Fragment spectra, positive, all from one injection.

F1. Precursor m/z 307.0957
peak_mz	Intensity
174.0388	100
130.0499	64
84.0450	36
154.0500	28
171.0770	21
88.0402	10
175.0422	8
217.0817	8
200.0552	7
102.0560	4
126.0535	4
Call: Ion formula C11H19N2O6S+; adduct and structure open. Confidence 0.99. Retention 21 s.
Structure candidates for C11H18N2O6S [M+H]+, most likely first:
- Glutamyl-S-(C3H5)-Cysteine sulfoxide, CC=C[S+]([O-])CC(NC(=O)CCC(N)C(=O)O)C(=O)O (0.24)
- something else (0.76)
Peak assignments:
- 217.0817 C8H13N2O5+
- 200.0552 C8H10NO5+
- 174.0388 C6H8NO5+
- 171.0770 C7H11N2O3+
- 154.0500 C7H8NO3+
- 130.0499 C5H8NO3+
- 88.0402 C3H6NO2+
- 84.0450 C4H6NO+

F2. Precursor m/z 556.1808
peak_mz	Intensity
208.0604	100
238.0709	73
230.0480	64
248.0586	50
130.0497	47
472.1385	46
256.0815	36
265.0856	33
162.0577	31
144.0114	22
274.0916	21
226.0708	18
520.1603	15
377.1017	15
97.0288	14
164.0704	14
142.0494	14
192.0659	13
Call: C20H34N3O13S+; most likely C20H33N3O13S as [M+H]+. No structure assigned. Likely class: Carboxylic acids and derivatives. Confidence 0.95. Retention 36 s.
Peak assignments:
- 520.1603 C20H30N3O11S+
- 472.1385 C19H26N3O9S+
- 377.1017 C14H21N2O8S+
- 274.0916 C11H16NO7+
- 256.0815 C11H14NO6+
- 248.0586 C9H14NO5S+
- 238.0709 C11H12NO5+
- 230.0480 C9H12NO4S+
- 226.0708 C10H12NO5+
- 208.0604 C10H10NO4+
- 192.0659 C10H10NO3+
- 164.0704 C9H10NO2+
- 162.0577 C6H12NO2S+
- 144.0114 C5H6NO2S+
- 142.0494 C6H8NO3+
- 130.0497 C5H8NO3+
- 97.0288 C5H5O2+

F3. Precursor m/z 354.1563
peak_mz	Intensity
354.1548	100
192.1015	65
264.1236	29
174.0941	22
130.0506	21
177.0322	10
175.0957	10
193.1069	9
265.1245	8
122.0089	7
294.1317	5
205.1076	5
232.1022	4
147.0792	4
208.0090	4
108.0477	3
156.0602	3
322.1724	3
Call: Ion formula C17H24NO7+; adduct and structure open. Confidence 0.99. Retention 38 s.
Peak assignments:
- 354.1548 precursor
- 264.1236 C14H18NO4+
- 205.1076 C9H17O5+
- 192.1015 C11H14NO2+
- 130.0506 C5H8NO3+
- 122.0089 C2H4NO5+

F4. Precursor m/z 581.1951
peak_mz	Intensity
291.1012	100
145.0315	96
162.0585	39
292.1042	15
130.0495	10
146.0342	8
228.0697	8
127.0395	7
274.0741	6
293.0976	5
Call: Ion formula C22H37N4O10S2+; adduct and structure open. Likely class: Carboxylic acids and derivatives. Confidence 0.95. Retention 48 s.
Peak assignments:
- 293.0976 C10H17N2O8+
- 274.0741 C11H16NO5S+
- 228.0697 C10H14NO3S+
- 162.0585 C6H12NO2S+
- 145.0315 C6H9O2S+
- 130.0495 C5H8NO3+
- 127.0395 C6H7O3+

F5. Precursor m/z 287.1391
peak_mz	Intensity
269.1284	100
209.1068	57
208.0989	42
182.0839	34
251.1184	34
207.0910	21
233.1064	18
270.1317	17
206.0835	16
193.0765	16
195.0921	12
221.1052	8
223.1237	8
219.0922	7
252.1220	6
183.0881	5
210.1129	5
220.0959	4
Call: C16H19N2O3+; most likely C16H18N2O3 as [M+H]+. No structure assigned. Likely class: Harmala alkaloids. Confidence 1.00. Retention 192 s.
Structure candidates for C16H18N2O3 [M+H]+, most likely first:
- 5-(9H-pyrido[3,4-b]indol-1-yl)pentane-1,2,5-triol, OCC(O)CCC(O)c1nccc2c1[nH]c1ccccc12 (in silico) (0.07)
- CC(C(O)CO)C(O)c1nccc2c1[nH]c1ccccc12 (in silico) (0.05)
- OCC(O)C(O)CCc1nccc2c1[nH]c1ccccc12 (in silico) (0.03)
- something else (0.85)
Peak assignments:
- 269.1284 C16H17N2O2+
- 251.1184 C16H15N2O+
- 233.1064 C16H13N2+
- 223.1237 C15H15N2+
- 220.0959 C12H14NO3+
- 219.0922 C15H11N2+
- 209.1068 C14H13N2+
- 208.0989 C14H12N2+•
- 207.0910 C14H11N2+
- 206.0835 C14H10N2+•
- 195.0921 C13H11N2+
- 193.0765 C13H9N2+
- 182.0839 C12H10N2+•

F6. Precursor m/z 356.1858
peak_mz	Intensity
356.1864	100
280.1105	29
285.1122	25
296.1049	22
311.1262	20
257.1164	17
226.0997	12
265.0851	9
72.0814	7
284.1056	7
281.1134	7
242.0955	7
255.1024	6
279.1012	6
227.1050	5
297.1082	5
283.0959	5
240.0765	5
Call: Ion formula C21H26NO4+; adduct and structure open. Confidence 1.00. Retention 203 s.
Peak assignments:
- 356.1864 precursor
- 296.1049 C18H16O4+•
- 285.1122 C17H17O4+
- 283.0959 C17H15O4+
- 280.1105 C18H16O3+•
- 279.1012 C18H15O3+
- 257.1164 C16H17O3+
- 255.1024 C16H15O3+
- 242.0955 C18H12N+
- 226.0997 C15H14O2+•
- 72.0814 C4H10N+

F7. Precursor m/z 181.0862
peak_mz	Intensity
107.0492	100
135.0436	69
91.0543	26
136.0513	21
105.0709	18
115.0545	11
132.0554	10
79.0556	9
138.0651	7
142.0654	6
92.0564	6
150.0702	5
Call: C10H13O3+; most likely C10H12O3 as [M+H]+. No structure assigned. Confidence 0.98. Retention 204 s.
Structure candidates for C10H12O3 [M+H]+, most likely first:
- 4-(3-hydroxypropyl)benzoic acid, O=C(O)c1ccc(CCCO)cc1 (0.50)
- something else (0.50)
Peak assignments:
- 136.0513 C8H8O2+•
- 135.0436 C8H7O2+
- 115.0545 C9H7+
- 107.0492 C7H7O+
- 91.0543 C7H7+

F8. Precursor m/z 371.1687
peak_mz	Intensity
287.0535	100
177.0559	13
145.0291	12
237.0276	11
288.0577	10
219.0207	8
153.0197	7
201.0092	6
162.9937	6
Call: Unknown. Retention 215 s.

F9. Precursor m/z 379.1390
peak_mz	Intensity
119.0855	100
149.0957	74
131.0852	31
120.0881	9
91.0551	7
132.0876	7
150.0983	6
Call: Ion formula C19H23O8+; adduct and structure open. Confidence 0.95. Retention 219 s.
Peak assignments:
- 149.0957 C10H13O+
- 131.0852 C10H11+
- 119.0855 C9H11+
- 91.0551 C7H7+

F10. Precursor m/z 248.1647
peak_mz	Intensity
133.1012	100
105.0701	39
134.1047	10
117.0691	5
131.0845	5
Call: Ion formula C15H22NO2+; adduct and structure open. Likely class: Prenol lipids. Confidence 1.00. Retention 242 s.
Peak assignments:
- 133.1012 C10H13+
- 131.0845 C10H11+
- 117.0691 C9H9+
- 105.0701 C8H9+

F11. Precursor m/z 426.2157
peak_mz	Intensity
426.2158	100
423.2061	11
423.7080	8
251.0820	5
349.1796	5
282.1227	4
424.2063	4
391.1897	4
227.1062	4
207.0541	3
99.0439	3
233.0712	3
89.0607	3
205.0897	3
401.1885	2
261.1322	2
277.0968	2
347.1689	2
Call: No annotation. Retention 250 s.

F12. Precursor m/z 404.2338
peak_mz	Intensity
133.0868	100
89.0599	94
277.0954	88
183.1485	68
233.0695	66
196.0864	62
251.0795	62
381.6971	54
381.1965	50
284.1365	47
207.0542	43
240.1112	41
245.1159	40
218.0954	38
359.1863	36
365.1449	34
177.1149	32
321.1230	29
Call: Unknown. Retention 250 s.

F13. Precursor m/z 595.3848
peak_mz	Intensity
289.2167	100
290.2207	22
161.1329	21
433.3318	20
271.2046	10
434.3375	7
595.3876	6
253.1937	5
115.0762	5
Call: C33H55O9+; most likely C33H54O9 as [M+H]+. No structure assigned. Confidence 0.93. Retention 253 s.
Peak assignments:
- 595.3876 precursor
- 433.3318 C27H45O4+
- 289.2167 C19H29O2+
- 271.2046 C19H27O+
- 161.1329 C12H17+
- 115.0762 C6H11O2+

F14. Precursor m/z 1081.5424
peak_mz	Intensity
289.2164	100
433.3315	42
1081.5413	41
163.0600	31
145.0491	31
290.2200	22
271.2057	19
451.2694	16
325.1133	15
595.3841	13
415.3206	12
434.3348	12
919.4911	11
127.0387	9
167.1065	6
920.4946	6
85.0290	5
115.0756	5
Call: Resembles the [M+H-H2O]+ spectrum of Tomatoside A (CC(CCC1(O)OC2CC3C4CCC5CC(OC6OC(CO)C(OC7OC(CO)C(O)C(O)C7OC7OC(CO)C(O)C(O)C7O)C(O)C6O)CCC5(C)C4CCC3(C)C2C1C)COC1OC(CO)C(O)C(O)C1O, m/z 1065.5476); the precursor differs by +O. That gives C51H85O24+. Likely change: an extra oxygen (hydroxylated or oxidized form). The formula is firmer than the structure. Retention 254 s.
Peak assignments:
- 1081.5413 precursor
- 595.3841 C33H55O9+
- 451.2694 C25H39O7+
- 433.3315 C27H45O4+
- 325.1133 C12H21O10+
- 289.2164 C19H29O2+
- 271.2057 C19H27O+
- 167.1065 C10H15O2+
- 163.0600 C6H11O5+
- 145.0491 C6H9O4+
- 115.0756 C6H11O2+

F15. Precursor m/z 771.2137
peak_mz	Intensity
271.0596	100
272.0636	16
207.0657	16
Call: Ion formula C37H39O18+; adduct and structure open. Confidence 0.99. Retention 261 s.
Peak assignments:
- 271.0596 C15H11O5+
- 207.0657 C11H11O4+

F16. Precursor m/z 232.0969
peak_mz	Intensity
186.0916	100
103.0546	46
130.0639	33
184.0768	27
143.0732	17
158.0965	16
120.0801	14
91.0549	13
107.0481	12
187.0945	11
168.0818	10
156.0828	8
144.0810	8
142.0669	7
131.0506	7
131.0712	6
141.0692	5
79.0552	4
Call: C13H14NO3+; most likely C13H13NO3 as [M+H]+. No structure assigned. Confidence 0.92. Retention 265 s.
Structure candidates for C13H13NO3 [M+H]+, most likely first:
- 2-(furan-2-ylamino)-3-phenylpropanoic acid, O=C(O)C(Cc1ccccc1)Nc1ccco1 (0.14)
- O=C(O)C(Cc1ccccc1)N1CC=CC1=O (in silico) (0.14)
- 2-(but-3-ynoylamino)-3-phenylpropanoic acid, C#CCC(=O)NC(Cc1ccccc1)C(=O)O (0.03)
- something else (0.69)
Peak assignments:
- 186.0916 C12H12NO+
- 168.0818 C12H10N+
- 158.0965 C11H12N+
- 144.0810 C10H10N+
- 143.0732 C10H9N+•
- 141.0692 C11H9+
- 120.0801 C8H10N+
- 103.0546 C8H7+
- 91.0549 C7H7+
- 79.0552 C6H7+

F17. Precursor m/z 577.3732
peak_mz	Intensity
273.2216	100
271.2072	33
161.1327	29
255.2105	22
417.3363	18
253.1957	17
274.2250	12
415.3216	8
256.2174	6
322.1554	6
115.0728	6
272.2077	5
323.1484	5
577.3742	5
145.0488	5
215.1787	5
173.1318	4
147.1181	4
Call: Ion formula C33H53O8+; adduct and structure open. Confidence 0.95. Retention 271 s.
Peak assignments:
- 577.3742 precursor
- 417.3363 C27H45O3+
- 415.3216 C27H43O3+
- 323.1484 C17H23O6+
- 273.2216 C19H29O+
- 255.2105 C19H27+
- 253.1957 C19H25+
- 215.1787 C16H23+
- 173.1318 C13H17+
- 161.1327 C12H17+
- 145.0488 C6H9O4+

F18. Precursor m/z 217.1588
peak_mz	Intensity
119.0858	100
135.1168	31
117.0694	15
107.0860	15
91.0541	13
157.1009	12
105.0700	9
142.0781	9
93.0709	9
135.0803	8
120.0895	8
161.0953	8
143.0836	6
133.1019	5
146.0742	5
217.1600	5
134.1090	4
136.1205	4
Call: Ion formula C15H21O+; adduct and structure open. Likely class: Prenol lipids. Confidence 1.00. Retention 272 s.
Peak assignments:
- 217.1600 precursor
- 161.0953 C11H13O+
- 157.1009 C12H13+
- 135.1168 C10H15+
- 135.0803 C9H11O+
- 133.1019 C10H13+
- 119.0858 C9H11+
- 117.0694 C9H9+
- 107.0860 C8H11+
- 105.0700 C8H9+
- 91.0541 C7H7+

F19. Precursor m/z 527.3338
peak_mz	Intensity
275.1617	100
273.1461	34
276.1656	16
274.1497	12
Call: Ion formula C30H48NaO6+; adduct and structure open. Confidence 0.95. Retention 272 s.
Peak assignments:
- 275.1617 C15H24NaO3+
- 273.1461 C15H22NaO3+

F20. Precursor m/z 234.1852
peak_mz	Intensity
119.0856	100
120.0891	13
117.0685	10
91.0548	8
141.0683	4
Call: Ion formula C15H24NO+; adduct and structure open. Confidence 0.98. Retention 274 s.
Peak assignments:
- 119.0856 C9H11+
- 91.0548 C7H7+

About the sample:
Source given for the study: food metagenome
Mass spectrometer: maXis
Setting: solid material, frozen
Extract: ethanol-water (19:1)
Method: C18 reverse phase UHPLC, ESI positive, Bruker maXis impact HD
Food category: food_source_plant
Material: spice_mix_indian
Project: GFOP - Food - Beverage - Data set 1
